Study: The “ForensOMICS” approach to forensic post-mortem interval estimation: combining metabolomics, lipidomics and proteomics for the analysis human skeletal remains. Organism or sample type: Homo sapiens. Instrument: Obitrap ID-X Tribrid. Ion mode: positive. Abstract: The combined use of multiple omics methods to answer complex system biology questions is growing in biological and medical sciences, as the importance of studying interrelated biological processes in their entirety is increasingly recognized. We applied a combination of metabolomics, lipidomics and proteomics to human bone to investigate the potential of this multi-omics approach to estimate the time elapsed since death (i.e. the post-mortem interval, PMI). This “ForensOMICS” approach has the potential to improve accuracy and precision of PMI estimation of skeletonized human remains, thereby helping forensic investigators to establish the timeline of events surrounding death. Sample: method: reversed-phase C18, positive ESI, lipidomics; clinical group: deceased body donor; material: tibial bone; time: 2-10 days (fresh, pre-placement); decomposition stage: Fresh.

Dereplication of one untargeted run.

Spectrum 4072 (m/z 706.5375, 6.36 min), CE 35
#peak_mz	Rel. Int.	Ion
86.0969	94	C5H12N+
125.0005	71	C2H6O4P+
184.0746	999	C12H10NO+
706.5436	128	C38H77NO8P+ precursor
Result: C38H77NO8P+; most likely C38H76NO8P as [M+H]+. No structure assigned. Class: Glycerophospholipids.

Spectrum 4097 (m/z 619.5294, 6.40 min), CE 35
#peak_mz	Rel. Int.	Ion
81.0696	147	C6H9+
83.0853	78	C6H11+
93.0695	57	C7H9+
95.0852	193	C7H11+
97.1009	71	C7H13+
105.0697	36
107.0853	48	C8H11+
109.1009	90	C8H13+
119.0852	52	C9H11+
121.1009	92	C9H13+
123.1165	49	C9H15+
133.1010	62
135.1165	82	C10H15+
509.4703	47	C36H61O+
527.4821	195	C36H63O2+
545.4922	84	C36H65O3+
601.5188	999	C39H69O4+
619.5286	398	C39H71O5+ precursor
Result: The ion is C39H71O5+.

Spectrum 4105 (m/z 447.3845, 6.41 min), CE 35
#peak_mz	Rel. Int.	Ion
71.0854	100	C5H11+
72.9258	97
82.9891	170
84.9417	85
89.0594	226
107.0852	97	C8H11+
135.0802	452	C9H11O+
163.0751	214	C10H11O2+
165.0907	999	C10H13O2+
181.0839	111
181.8731	93
376.0303	100
429.3727	403	C29H49O2+
447.3834	291	C29H51O3+ precursor
Result: C29H51O3+; most likely C29H50O3 as [M+H]+. No structure assigned.
Ranked candidates for C29H50O3 [M+H]+: Tocopherylquinone, CC1=C(C)C(=O)C(CCC(C)(O)CCCC(C)CCCC(C)CCCC(C)C)=C(C)C1=O, p=38% | Cc1c(O)c(C)c2c(c1CO)OC(C)(CCCC(C)CCCC(C)CCCC(C)C)CC2, p=17% | CC1=C(C)C2=C(CCC(C)(CCCC(C)CCCC(C)CCCC(C)C)O2)C(C)(O)C1=O, p=6% | CC1=C(C)C2(O)OC(C)(CCCC(C)CCCC(C)CCCC(C)C)CCC2=C(C)C1=O, p=5% | CCCCCCCCCCCCCCCCC1(C)CCC2=C(C)C(=O)C(C)=C(C)C2(O)O1, p=5% | none of these, p=29%

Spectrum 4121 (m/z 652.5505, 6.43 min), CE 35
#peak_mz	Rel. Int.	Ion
81.0697	82	C6H9+
83.0853	55	C6H11+
89.0595	34
93.0697	43	C7H9+
95.0854	99	C7H11+
97.1010	45	C7H13+
109.1010	64	C8H13+
121.1009	44	C9H13+
135.1166	50	C10H15+
153.1273	41	C10H17O+
169.1584	62	C11H21O+
183.1377	187	C11H19O2+
251.2366	106	C17H31O+
279.2315	89	C18H31O2+
337.2736	30
339.2895	391	C21H39O3+
353.2687	215	C21H37O4+
617.5131	999	C39H69O5+
Result: The ion is C39H74NO6+.

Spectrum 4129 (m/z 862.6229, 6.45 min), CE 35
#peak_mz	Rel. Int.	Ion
252.2682	81	C17H34N+
264.2683	999	C18H34N+
282.2788	96	C18H36NO+
293.2106	39
502.4983	92	C34H64NO+
520.5084	416	C34H66NO2+
543.4938	67
547.3989	37
667.4854	49
726.5596	120
844.6119	163
Result: Level 3: C46H87NO13 | [M+H]+ | Hex2Cer 18:1;O2/16:0 or isomer.

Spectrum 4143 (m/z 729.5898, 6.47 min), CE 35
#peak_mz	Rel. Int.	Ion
86.0968	112	C5H12N+
89.0601	90
125.0005	47	C2H6O4P+
133.0867	56
177.1133	34
184.0745	999	C12H10NO+
670.5009	35
711.5688	65
712.5699	35
729.5912	77	C41H82N2O6P+ precursor
Result: [M+H]+ of SM 36:2;O2, C41H81N2O6P.

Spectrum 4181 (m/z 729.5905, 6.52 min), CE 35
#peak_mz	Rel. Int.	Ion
86.0969	84	C5H12N+
125.0005	60	C2H6O4P+
184.0745	999	C12H10NO+
729.5958	33	C41H82N2O6P+ precursor
Result: [M+H]+ of SM 36:2;O2, C41H81N2O6P.

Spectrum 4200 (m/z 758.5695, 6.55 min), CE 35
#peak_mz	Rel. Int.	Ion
86.0963	58	C5H12N+
124.9997	63	C2H6O4P+
184.0733	999	C5H15NO4P+
758.5692	153	C42H81NO8P+ precursor
Result: [M+H]+ of PC 34:2, C42H80NO8P.

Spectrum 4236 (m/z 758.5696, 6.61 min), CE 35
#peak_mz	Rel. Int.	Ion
86.0963	61	C5H12N+
124.9997	58	C2H6O4P+
184.0732	999	C5H15NO4P+
758.5686	176	C42H81NO8P+ precursor
Result: [M+H]+ of PC 34:2, C42H80NO8P.

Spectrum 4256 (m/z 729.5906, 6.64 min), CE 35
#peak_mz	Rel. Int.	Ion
86.0969	96	C5H12N+
125.0006	63	C2H6O4P+
184.0746	999	C12H10NO+
729.5969	41	C41H82N2O6P+ precursor
Result: [M+H]+ of SM 36:2;O2, C41H81N2O6P.

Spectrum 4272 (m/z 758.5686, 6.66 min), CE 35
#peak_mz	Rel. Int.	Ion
86.0963	59	C5H12N+
124.9997	57	C2H6O4P+
184.0733	999	C5H15NO4P+
758.5692	161	C42H81NO8P+ precursor
Result: [M+H]+ of PC 34:2, C42H80NO8P.

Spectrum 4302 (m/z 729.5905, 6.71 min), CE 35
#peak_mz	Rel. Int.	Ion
86.0968	94	C5H12N+
89.0601	39
125.0005	74	C2H6O4P+
184.0745	999	C12H10NO+
729.5957	32	C41H82N2O6P+ precursor
Result: C41H82N2O6P+; most likely C41H81N2O6P as [M+H]+. No structure assigned.

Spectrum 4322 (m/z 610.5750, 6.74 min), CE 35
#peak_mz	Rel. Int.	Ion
85.1010	45	C6H13+
87.0440	40	C4H7O2+
89.0595	87
97.1009	34
133.0855	52
255.2314	57	C16H31O2+
283.2629	999	C18H35O2+
299.0620	47
311.2941	74	C20H39O2+
610.5768	578	C38H76NO4+ precursor
Result: The ion is C38H76NO4+.

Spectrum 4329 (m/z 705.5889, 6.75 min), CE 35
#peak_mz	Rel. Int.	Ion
86.0969	87	C5H12N+
125.0005	61	C2H6O4P+
184.0745	999	C12H10NO+
705.5950	42	C39H82N2O6P+ precursor
Result: The ion is C39H82N2O6P+. Class: Sphingolipids.

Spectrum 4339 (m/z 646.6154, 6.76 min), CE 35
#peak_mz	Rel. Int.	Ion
80.0545	45
83.0854	57	C6H11+
85.1010	104	C6H13+
87.0439	236	C4H7O2+
89.0595	999
90.0628	60
97.1010	42	C7H13+
117.0908	70	C6H13O2+
133.0857	579
134.0890	60
177.1120	214
199.1250	51
221.1385	67
252.2679	50	C17H34N+
264.2685	785	C18H34N+
282.2793	66	C18H36NO+
610.5891	47	C42H76NO+
628.6023	159	C42H78NO2+
Result: Cer 18:1;O2/24:2, C42H79NO3, [M+H]+; ceramide by its class-specific fragments.

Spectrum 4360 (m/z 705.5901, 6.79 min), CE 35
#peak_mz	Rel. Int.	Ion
86.0969	70	C5H12N+
125.0005	42	C2H6O4P+
184.0745	999	C12H10NO+
705.5962	32	C39H82N2O6P+ precursor
Result: The ion is C39H82N2O6P+.

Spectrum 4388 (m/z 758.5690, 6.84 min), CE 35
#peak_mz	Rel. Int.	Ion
86.0963	63	C5H12N+
124.9997	69	C2H6O4P+
184.0732	999	C5H15NO4P+
758.5692	159	C42H81NO8P+ precursor
Result: Lipid: PC 34:2 (C42H80NO8P, [M+H]+). Only the total of carbons and double bonds is known.

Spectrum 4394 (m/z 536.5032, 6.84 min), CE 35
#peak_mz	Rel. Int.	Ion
82.0649	37
89.0595	91
133.0857	50
250.2528	79	C17H32N+
262.2526	999	C18H32N+
280.2632	120	C18H34NO+
500.4824	46	C34H62NO+
518.4928	169	C34H64NO2+
Result: C34H66NO3+; most likely C34H65NO3 as [M+H]+. No structure assigned.

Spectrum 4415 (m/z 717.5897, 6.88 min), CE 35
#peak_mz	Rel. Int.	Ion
86.0968	100	C5H12N+
89.0601	78
125.0005	45	C2H6O4P+
133.0865	45
184.0745	999	C12H10NO+
Result: C40H82N2O6P+; most likely C40H81N2O6P as [M+H]+. No structure assigned. Class: Sphingolipids.

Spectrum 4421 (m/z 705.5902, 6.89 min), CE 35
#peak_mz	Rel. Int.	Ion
86.0969	97	C5H12N+
125.0006	64
184.0746	999	C12H10NO+
705.5963	33	C39H82N2O6P+ precursor
Result: The ion is C39H82N2O6P+.
